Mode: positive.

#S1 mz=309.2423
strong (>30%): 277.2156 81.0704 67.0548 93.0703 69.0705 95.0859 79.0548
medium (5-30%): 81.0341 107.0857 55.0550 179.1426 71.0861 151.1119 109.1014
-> Composition C19H33O3+; not identified further. Eluted at 192 s.
Fragment ions: 55.0550: C4H7+; 67.0548: C5H7+; 69.0705: C5H9+; 71.0861: C5H11+; 79.0548: C6H7+; 81.0341: C5H5O+; 81.0704: C6H9+; 93.0703: C7H9+; 95.0859: C7H11+; 107.0857: C8H11+; 109.1014: C8H13+; 151.1119: C10H15O+; 179.1426: C12H19O+; 277.2156: C18H29O2+ (CH4O lost)

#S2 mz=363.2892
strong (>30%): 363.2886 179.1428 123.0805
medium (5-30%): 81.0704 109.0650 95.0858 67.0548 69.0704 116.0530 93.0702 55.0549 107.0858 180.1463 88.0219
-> Composition C23H39O3+; not identified further. Eluted at 198 s.
Fragment ions: 55.0549: C4H7+; 67.0548: C5H7+; 69.0704: C5H9+; 81.0704: C6H9+; 93.0702: C7H9+; 95.0858: C7H11+; 107.0858: C8H11+; 109.0650: C7H9O+; 123.0805: C8H11O+; 179.1428: C12H19O+; 363.2886: precursor

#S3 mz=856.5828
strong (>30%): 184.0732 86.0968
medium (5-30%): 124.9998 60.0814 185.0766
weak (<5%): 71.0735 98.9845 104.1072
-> [M+H]+ of PC 42:9, C50H82NO8P (rule-based lipid annotation). Eluted at 229 s.
Fragment ions: 60.0814: C3H10N+; 86.0968: C5H12N+; 124.9998: C2H6O4P+; 184.0732: C5H15NO4P+

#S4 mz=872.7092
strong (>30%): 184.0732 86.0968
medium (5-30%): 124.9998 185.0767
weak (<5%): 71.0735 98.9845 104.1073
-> Level 3: PC 42:1 | C50H98NO8P | [M+H]+. Only the total of carbons and double bonds is known. Eluted at 236 s.
Fragment ions: 86.0968: C5H12N+; 124.9998: C2H6O4P+; 184.0732: C5H15NO4P+

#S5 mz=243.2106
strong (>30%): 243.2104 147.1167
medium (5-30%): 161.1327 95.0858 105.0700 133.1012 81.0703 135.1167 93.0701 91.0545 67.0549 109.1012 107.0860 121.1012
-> Composition C18H27+; not identified further. Eluted at 238 s.
Fragment ions: 67.0549: C5H7+; 81.0703: C6H9+; 91.0545: C7H7+; 93.0701: C7H9+; 95.0858: C7H11+; 105.0700: C8H9+; 107.0860: C8H11+; 109.1012: C8H13+; 121.1012: C9H13+; 133.1012: C10H13+; 135.1167: C10H15+; 147.1167: C11H15+ (C7H12 lost); 161.1327: C12H17+ (C6H10 lost); 243.2104: precursor

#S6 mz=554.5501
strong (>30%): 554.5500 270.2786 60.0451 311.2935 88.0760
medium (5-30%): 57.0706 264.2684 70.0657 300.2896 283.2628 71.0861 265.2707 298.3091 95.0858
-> Best ion formula, uncertain: C35H72NO3+. Eluted at 265 s.
Fragment ions: 57.0706: C4H9+; 60.0451: C2H6NO+; 70.0657: C4H8N+; 71.0861: C5H11+; 88.0760: C4H10NO+; 95.0858: C7H11+; 264.2684: C18H34N+; 270.2786: C17H36NO+; 283.2628: C18H35O2+; 300.2896: C18H38NO2+; 311.2935: C20H39O2+; 554.5500: precursor

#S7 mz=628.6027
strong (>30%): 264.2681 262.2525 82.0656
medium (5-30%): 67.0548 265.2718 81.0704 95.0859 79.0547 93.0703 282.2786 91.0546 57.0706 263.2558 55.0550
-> Fragments are those of a ceramide. Mass fits Cer 42:3;O2, C42H79NO3, as [M+H-H2O]+. Eluted at 302 s.
Fragment ions: 55.0550: C4H7+; 57.0706: C4H9+; 67.0548: C5H7+; 79.0547: C6H7+; 81.0704: C6H9+; 82.0656: C5H8N+; 91.0546: C7H7+; 93.0703: C7H9+; 95.0859: C7H11+; 262.2525: C18H32N+; 264.2681: C18H34N+; 282.2786: C18H36NO+

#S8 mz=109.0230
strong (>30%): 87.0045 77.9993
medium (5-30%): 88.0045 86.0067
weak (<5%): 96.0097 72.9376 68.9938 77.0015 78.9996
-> No confident match or formula. Eluted at 363 s.

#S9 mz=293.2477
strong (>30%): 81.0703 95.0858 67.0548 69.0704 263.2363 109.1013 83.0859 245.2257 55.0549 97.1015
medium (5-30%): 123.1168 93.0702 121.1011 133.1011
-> Composition C19H33O2+; not identified further. Eluted at 444 s.
Fragment ions: 55.0549: C4H7+; 67.0548: C5H7+; 69.0704: C5H9+; 81.0703: C6H9+; 83.0859: C6H11+; 93.0702: C7H9+; 95.0858: C7H11+; 97.1015: C7H13+; 109.1013: C8H13+; 121.1011: C9H13+; 123.1168: C9H15+; 133.1011: C10H13+; 245.2257: C18H29+ (CH4O2 lost); 263.2363: C18H31O+ (CH2O lost)
Structure candidates, most likely first: CCCCCCC(O)CC=CCCCCCCCC(=O)OCO as [M+H-2H2O]+ (in silico): 11%; methyl (Z)-12-hydroxyoctadec-9-eneperoxoate, CCCCCCC(O)CC=CCCCCCCCC(=O)OOC as [M+H-2H2O]+: 6%; hydroxymethyl (9Z,12Z)-octadeca-9,12-dienoate, CCCCCC=CCC=CCCCCCCCC(=O)OCO as [M+H-H2O]+: 4%; 11-hydroxy-11-(2-pentylcyclopropyl)undec-9-enoic acid, CCCCCC1CC1C(O)C=CCCCCCCCC(=O)O as [M+H-H2O]+: 3%; none of these: 76%

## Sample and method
Organism or sample type: Mus musculus
Acquired on: Q Exactive Plus
Preparation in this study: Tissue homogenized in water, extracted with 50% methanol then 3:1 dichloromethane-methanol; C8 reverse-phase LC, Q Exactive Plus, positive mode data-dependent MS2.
Sample: intestine segment position: B; health: uninfected; time: 10 days of treatment; material: large intestine tissue; treatment: none (uninfected)
Study: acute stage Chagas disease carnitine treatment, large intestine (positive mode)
